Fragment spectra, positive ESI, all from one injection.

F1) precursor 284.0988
strong (>30%): 152.0568 [C5H6N5O+ (C5H8O4 lost)]
medium (5-30%): 135.0310 [C5H3N4O+ (C5H11NO4 lost)] 153.0623
weak (<5%): 110.0381
-> C10H14N5O5+; most likely C10H13N5O5 as [M+H]+. No structure assigned. Likely class: Purine nucleosides. Estimated probability 0.99. Elutes at 44 s.
Possible structures for C10H13N5O5 [M+H]+ (probability): Guanosine, Nc1nc2c(ncn2C2OC(CO)C(O)C2O)c(=O)[nH]1 0.43 | something else 0.57

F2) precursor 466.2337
strong (>30%): 321.0764 [C19H13O5+ (C7H19N3 lost)] 378.1335 [C22H20NO5+ (C4H12N2 lost)] 466.2332 [C26H32N3O5+ precursor]
medium (5-30%): 72.0810 [C4H10N+] 155.1182 [C8H15N2O+] 293.0821 [C18H13O4+ (C8H19N3O lost)] 322.0822 379.1381 395.1671 449.2057 [C26H29N2O5+ (NH3 lost)]
weak (<5%): 129.1373 277.0880 303.0644 450.2126
-> C26H32N3O5+; most likely C26H31N3O5 as [M+H]+. No structure assigned. Estimated probability 0.96. Elutes at 213 s.
Possible structures for C26H31N3O5 [M+H]+ (probability): COc1cc2ccc1Oc1cc(ccc1O)C=CC(=O)NCCCCNCCCNC(=O)C=C2 0.18 | COc1cc2ccc1C=CC(=O)NCCCCNCCCNC(=O)C=Cc1ccc(O)c(c1)O2 0.16 | something else 0.66

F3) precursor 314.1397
strong (>30%): 121.0646 [C8H9O+ from *CCc1ccc(O)cc1] 145.0283 [C9H5O2+ (C9H15NO2 lost)] 177.0544 [C10H9O3+ feruloyl acylium]
medium (5-30%): 103.0548 [C8H7+] 117.0328 [C8H5O+ (C10H15NO3 lost)] 118.0379 122.0697 146.0314 149.0598 [C9H9O2+ from *C=Cc1ccc(O)c(OC)c1] 178.0573
weak (<5%): 89.0386 [C7H5+] 93.0694 [C7H9+] 147.0319 314.1443
-> Neutral formula C18H19NO4 ([M+H]+); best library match feruloyltyramine, SMILES Oc1ccc(CCNC(=O)C=Cc2ccc(O)c(OC)c2)cc1. Elutes at 269 s.

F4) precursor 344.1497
strong (>30%): 145.0284 [C9H5O2+ (C10H17NO3 lost)] 177.0551 [C10H9O3+ (C9H13NO2 lost)]
medium (5-30%): 91.0543 117.0328 [C8H5O+] 118.0379 119.0485 [C8H7O+] 146.0313 149.0599 [C9H9O2+ (C10H13NO3 lost)] 151.0755 [C9H11O2+ (C10H11NO3 lost)] 178.0591
-> n-feruloyl-3-methoxytyramine, C19H21NO5, [M+H]+, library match (level 2). SMILES OC(C=Cc1ccc(O)c(OC)c1)=NCCc1ccc(O)c(OC)c1. Elutes at 274 s.

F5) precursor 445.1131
strong (>30%): 313.0714 [C17H13O6+ (C5H8O4 lost)]
medium (5-30%): 180.0056 198.0154 298.0487 314.0749
-> C22H21O10+; most likely C22H20O10 as [M+H]+. No structure assigned. Estimated probability 0.99. Elutes at 280 s.
Possible structures for C22H20O10 [M+H]+ (probability): COc1c2c(cc3occ(-c4ccccc4OC4OCC(O)C(O)C4O)c(=O)c13)OCO2 0.49 | something else 0.51

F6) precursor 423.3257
strong (>30%): 105.0693 [C8H9+] 135.1170 [C10H15+] 149.1312 173.1328 [C13H17+] 187.1479 [C14H19+] 219.1382 [C14H19O2+]
medium (5-30%): 121.1009 [C9H13+] 123.1162 [C9H15+] 145.1020 [C11H13+] 147.1170 [C11H15+] 159.1186 189.1633 [C14H21+] 191.1797 [C14H23+] 199.1489 [C15H19+]
-> Ion formula C29H43O2+; adduct and structure open. Estimated probability 1.00. Elutes at 310 s.

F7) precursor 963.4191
strong (>30%): 361.0382 [C11H14NaO12+] 963.4193 [C46H68NaO20+ precursor]
medium (5-30%): 199.0227 203.0161 [C5H8NaO7+] 362.0424 379.0495 625.3662 626.3765
weak (<5%): 241.0314 [C8H10NaO7+] 363.0429 424.3323 627.3832 843.4240 961.4045
-> C46H68NaO20+; most likely C46H68O20 as [M+Na]+. No structure assigned. Estimated probability 0.93. Elutes at 311 s.
Possible structures for C46H68O20 [M+Na]+ (probability): Betavulgaroside VIII, C=C1CCC2(C(=O)OC3OC(CO)C(O)C(O)C3O)CCC3(C)C(=CCC4C5(C)CCC(OC6OC(C(=O)O)C(O)C(OC(OCC(=O)O)C(O)C(=O)O)C6O)C(C)(C)C5CCC43C)C2C1 0.50 | something else 0.50

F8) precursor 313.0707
strong (>30%): 180.0053 313.0704 [C17H13O6+ precursor]
medium (5-30%): 181.0087 195.0291 [C9H7O5+ (C8H6O lost)] 198.0160 [C8H6O6+•] 280.0367 298.0471 [C16H10O6+•]
-> Ion formula C17H13O6+; adduct and structure open. Estimated probability 1.00. Elutes at 315 s.

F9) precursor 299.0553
strong (>30%): 181.0130 [C8H5O5+ (C8H6O lost)] 299.0548 [C16H11O6+ precursor]
medium (5-30%): 91.0541 123.0086 145.0283 [C9H5O2+ (C7H6O4 lost)] 147.0446 [C9H7O2+ (C7H4O4 lost)] 151.0049 153.0174 182.0164 185.0591 [C12H9O2+ (C4H2O4 lost)] 243.0653 [C14H11O4+ (C2O2 lost)] 269.0471 271.0603 [C15H11O5+ (CO lost)] 281.0457 [C16H9O5+ (H2O lost)]
-> C16H11O6+; most likely C16H10O6 as [M+H]+. No structure assigned. Estimated probability 0.98. Elutes at 338 s.
Possible structures for C16H10O6 [M+H]+ (probability): Irisone B, O=c1c(-c2ccccc2O)coc2cc3c(c(O)c12)OCO3 0.14 | something else 0.86

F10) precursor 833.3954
strong (>30%): 361.0370 [C11H14NaO12+] 833.3946
medium (5-30%): 203.0154 [C5H8NaO7+] 359.0227 [C11H12NaO12+] 362.0408 831.3904
-> C41H62NaO16+; most likely C41H62O16 as [M+Na]+. No structure assigned. Estimated probability 0.95. Elutes at 355 s.
Possible structures for C41H62O16 [M+Na]+ (probability): Betavulgaroside VII, CC1(C)CCC2(C(=O)O)CCC3(C)C(=CCC4C5(C)CCC(OC6OC(C(=O)O)C(O)C(OC(OCC(=O)O)C(O)C(=O)O)C6O)C(C)(CO)C5CCC43C)C2C1 0.45 | something else 0.55

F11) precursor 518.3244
strong (>30%): 184.0735 [C5H15NO4P+]
medium (5-30%): 86.0958 [C5H12N+] 104.1070 [C5H14NO+] 518.3241 [C26H49NO7P+ precursor]
weak (<5%): 124.9989 185.0755 258.1115 335.2588 500.3197
-> [M+H]+ of LPC 18:3, C26H48NO7P (rule-based lipid annotation). Elutes at 384 s.

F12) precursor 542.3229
strong (>30%): 104.1059 483.2477 [C23H41NaO7P+ (C3H9N lost)] 484.2509
medium (5-30%): 86.0962 [C5H12N+] 146.9826 [C2H5NaO4P+] 337.2761 [C24H35N+•] 338.2829 359.2503 439.2291 486.2551 542.3205 [C26H50NNaO7P+ precursor]
weak (<5%): 105.1103
-> C26H50NNaO7P+; most likely C26H50NO7P as [M+Na]+. No structure assigned. Estimated probability 0.99. Elutes at 402 s.

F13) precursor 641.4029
strong (>30%): 641.4037 [C36H58NaO8+ precursor]
medium (5-30%): 185.0419 [C6H10NaO5+] 479.3448 480.3577 [C30H49NaO3+•]
-> C36H58NaO8+; most likely C36H58O8 as [M+Na]+. No structure assigned. Estimated probability 0.96. Elutes at 403 s.
Possible structures for C36H58O8 [M+Na]+ (probability): CC1(C)CCC2(C(=O)OC3OC(CO)C(O)C(O)C3O)CCC3(C)C(=CCC4C5(C)CCC(O)C(C)(C)C5CCC43C)C2C1 0.21 | Clavaric acid, CC(CCC(O)C(C)(C)O)C1CCC2(C)C3=C(CCC12C)C1(C)CC(OC(=O)CC(C)(O)CC(=O)O)C(=O)C(C)(C)C1CC3 0.09 | CC1CCC2(C(=O)OC3OC(CO)C(O)C(O)C3O)CCC3(C)C(=CCC4C5(C)CCCC(C)(C)C5CCC43C)C2C1(C)O 0.05 | something else 0.65

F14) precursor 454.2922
strong (>30%): 313.2735 [C19H37O3+ (C2H8NO4P lost)]
medium (5-30%): 155.0112 [C3H8O5P+] 239.2373 [C16H31O+] 282.2793 [C18H36NO+ (C3H9O6P lost)] 314.2755
-> [M+H]+ of LPE 16:0, C21H44NO7P (rule-based lipid annotation). Elutes at 409 s.

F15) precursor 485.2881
strong (>30%): 313.2742 [C19H37O3+ (C3H9O6P lost)]
medium (5-30%): 95.0863 98.9859 155.0111 [C3H8O5P+] 173.0210 [C3H10O6P+] 314.2785
weak (<5%): 71.0860 83.0850 137.1313 315.2777
-> LPG 16:0, C22H45O9P, [M+H]+ (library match). Elutes at 446 s.

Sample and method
Species named by the depositors: Acinonyx jubatus
Acquired on: maXis
Material: Solka-floc / Beet Pulp 50:50 ratio
Method: C18 positive ESI maXis
Data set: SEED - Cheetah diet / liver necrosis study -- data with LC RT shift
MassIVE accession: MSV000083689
